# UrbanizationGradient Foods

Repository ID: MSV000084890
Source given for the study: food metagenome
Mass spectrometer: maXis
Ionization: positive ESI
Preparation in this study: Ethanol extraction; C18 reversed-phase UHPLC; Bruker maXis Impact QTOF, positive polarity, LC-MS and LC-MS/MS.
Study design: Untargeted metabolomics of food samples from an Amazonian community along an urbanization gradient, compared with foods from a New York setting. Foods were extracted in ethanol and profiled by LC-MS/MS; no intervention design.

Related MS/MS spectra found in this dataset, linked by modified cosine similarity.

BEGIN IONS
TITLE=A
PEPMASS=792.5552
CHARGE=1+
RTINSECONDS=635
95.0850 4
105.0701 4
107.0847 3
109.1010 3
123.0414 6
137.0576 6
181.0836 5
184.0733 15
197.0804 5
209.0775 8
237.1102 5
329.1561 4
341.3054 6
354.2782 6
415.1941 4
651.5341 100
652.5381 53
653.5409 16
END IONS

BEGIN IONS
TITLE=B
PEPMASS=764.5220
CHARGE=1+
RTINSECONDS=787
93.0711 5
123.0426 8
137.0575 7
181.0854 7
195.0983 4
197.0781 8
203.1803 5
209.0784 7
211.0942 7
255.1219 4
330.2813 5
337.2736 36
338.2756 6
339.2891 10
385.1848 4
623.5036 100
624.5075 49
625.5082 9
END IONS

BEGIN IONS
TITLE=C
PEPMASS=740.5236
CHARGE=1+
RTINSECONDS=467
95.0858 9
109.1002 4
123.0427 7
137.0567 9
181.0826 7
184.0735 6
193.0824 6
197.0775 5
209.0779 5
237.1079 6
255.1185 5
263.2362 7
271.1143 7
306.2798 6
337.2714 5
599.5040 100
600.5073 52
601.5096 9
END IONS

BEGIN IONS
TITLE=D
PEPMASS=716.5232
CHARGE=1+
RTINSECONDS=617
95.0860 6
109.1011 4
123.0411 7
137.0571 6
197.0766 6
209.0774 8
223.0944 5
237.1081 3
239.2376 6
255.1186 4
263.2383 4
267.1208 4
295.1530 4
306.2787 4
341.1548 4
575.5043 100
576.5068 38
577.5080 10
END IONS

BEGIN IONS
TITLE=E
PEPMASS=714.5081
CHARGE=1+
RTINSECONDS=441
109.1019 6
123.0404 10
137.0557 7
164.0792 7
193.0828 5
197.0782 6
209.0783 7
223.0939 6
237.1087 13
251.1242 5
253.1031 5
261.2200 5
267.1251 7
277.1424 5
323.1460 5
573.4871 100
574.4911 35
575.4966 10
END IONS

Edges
C = D +C2 (24.0004)
D = E +H2 (2.0151)
B = D +C4 (47.9988)
A = D +C6H4 (76.0320)

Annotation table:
D: phosphatidylethanolamine; PE 34:2; C39H74NO8P; [M+H]+.
C: Ion formula C41H75NO8P+; adduct and structure open.
E: PE 34:3, C39H72NO8P, [M+H]+; phosphatidylethanolamine by its class-specific fragments.
B: Peaks explained: 339.2891 C21H39O3+, 337.2736 C21H37O3+, 330.2813 C22H36NO+, 203.1803 C15H23+, 93.0711 C7H9+. Lipid: PE 38:6 (C43H74NO8P, [M+H]+).
A: Ion formula C45H79NO8P+; adduct and structure open.
